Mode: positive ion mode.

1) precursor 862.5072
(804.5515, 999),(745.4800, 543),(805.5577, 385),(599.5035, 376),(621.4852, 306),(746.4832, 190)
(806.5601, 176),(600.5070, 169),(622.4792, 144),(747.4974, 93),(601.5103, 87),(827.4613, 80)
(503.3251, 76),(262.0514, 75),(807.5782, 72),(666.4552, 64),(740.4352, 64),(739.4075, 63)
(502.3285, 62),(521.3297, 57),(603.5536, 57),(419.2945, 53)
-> No annotation. Elutes at 504 s.

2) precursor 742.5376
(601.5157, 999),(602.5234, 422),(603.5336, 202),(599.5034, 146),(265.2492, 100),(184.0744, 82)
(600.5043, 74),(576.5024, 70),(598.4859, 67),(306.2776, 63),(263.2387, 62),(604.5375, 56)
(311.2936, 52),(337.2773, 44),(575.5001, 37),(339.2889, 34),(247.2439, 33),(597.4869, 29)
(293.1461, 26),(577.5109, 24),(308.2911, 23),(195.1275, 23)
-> The ion is C41H77NO8P+. Class: Glycerophospholipids. Elutes at 539 s.

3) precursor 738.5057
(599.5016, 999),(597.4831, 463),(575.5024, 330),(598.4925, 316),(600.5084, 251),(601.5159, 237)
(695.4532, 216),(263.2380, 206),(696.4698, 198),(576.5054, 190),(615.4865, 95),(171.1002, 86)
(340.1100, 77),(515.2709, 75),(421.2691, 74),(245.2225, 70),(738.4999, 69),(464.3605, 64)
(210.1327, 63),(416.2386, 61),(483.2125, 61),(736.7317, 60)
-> Lipid: PE 36:5 (C41H72NO8P, [M+H]+). Elutes at 503 s.

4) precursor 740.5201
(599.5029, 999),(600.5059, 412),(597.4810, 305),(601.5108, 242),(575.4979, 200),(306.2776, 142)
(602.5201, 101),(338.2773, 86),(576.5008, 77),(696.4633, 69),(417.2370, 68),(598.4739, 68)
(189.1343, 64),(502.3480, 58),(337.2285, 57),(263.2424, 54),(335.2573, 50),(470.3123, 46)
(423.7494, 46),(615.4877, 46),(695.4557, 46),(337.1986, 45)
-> [M+H]+ of PE 36:4, C41H74NO8P (rule-based lipid annotation). Elutes at 490 s.

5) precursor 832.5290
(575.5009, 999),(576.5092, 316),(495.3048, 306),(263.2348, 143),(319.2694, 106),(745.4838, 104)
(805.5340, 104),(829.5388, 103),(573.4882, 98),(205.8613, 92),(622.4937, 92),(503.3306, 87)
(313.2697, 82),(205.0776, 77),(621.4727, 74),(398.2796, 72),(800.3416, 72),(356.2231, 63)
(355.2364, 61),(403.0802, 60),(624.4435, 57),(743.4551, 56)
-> Unknown. Elutes at 527 s.

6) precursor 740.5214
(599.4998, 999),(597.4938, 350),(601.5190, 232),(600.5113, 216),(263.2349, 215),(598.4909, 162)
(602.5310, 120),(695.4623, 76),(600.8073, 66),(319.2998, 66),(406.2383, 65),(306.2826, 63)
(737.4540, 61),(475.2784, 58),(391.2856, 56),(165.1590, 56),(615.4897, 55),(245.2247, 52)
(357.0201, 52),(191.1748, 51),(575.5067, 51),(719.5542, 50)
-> Main product ions: 601.5190 C39H69O4+, 600.5113 C35H71NO4P+. PE 36:4, C41H74NO8P, [M+H]+; phosphatidylethanolamine by its class-specific fragments. Elutes at 489 s.

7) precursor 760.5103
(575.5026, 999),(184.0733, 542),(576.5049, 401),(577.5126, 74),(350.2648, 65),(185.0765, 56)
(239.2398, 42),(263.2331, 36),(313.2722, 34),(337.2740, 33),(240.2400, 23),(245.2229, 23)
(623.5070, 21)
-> Level 3: PS 34:2 | C40H74NO10P | [M+H]+. Elutes at 552 s.

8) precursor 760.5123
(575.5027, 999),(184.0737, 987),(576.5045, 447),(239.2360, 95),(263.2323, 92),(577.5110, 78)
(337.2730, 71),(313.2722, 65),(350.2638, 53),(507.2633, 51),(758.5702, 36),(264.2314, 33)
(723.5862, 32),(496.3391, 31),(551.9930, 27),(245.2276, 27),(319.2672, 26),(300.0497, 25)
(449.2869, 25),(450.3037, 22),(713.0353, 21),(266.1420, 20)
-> Main product ions: 575.5027 C37H67O4+, 239.2360 C16H31O+. PS 34:2, C40H74NO10P, [M+H]+; phosphatidylserine by its class-specific fragments. Elutes at 462 s.

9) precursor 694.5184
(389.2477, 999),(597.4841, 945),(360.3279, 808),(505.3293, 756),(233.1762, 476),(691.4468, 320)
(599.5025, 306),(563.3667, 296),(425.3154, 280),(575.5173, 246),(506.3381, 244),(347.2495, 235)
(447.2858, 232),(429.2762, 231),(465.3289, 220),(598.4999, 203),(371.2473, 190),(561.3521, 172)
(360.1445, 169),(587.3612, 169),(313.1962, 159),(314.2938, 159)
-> No confident match or formula. Elutes at 545 s.

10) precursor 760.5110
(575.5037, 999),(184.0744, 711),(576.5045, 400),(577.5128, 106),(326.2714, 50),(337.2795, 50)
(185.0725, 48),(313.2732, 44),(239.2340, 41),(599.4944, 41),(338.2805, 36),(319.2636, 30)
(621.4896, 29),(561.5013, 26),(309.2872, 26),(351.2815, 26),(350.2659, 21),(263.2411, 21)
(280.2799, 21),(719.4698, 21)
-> Peaks explained: 575.5037 C37H67O4+, 313.2732 C19H37O3+. [M+H]+ of PS 34:2, C40H74NO10P (rule-based lipid annotation). Sum composition; the individual chains are not resolved. Elutes at 461 s.

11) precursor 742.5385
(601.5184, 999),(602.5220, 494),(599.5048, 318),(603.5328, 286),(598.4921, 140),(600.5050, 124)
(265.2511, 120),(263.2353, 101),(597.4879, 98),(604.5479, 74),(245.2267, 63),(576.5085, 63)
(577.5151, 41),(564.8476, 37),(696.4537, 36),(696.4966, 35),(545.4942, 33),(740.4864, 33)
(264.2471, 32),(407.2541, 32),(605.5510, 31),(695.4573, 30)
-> Lipid: PE 36:3 (C41H76NO8P, [M+H]+). Elutes at 518 s.

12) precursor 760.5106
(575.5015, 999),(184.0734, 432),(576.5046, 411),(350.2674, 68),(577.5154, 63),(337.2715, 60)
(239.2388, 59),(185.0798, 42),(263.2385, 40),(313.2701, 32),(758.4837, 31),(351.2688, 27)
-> Fragments are those of a phosphatidylserine. Mass fits PS 34:2, C40H74NO10P, as [M+H]+. Elutes at 553 s.

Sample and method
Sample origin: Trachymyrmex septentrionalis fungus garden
Instrument: maXis
Study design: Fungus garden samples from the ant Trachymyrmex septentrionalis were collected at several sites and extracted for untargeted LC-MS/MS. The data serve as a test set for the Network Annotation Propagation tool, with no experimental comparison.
Material: fungus garden
Extract: dichloromethane/methanol
Method: C18 reversed phase, ESI, maXis Q-TOF
Project: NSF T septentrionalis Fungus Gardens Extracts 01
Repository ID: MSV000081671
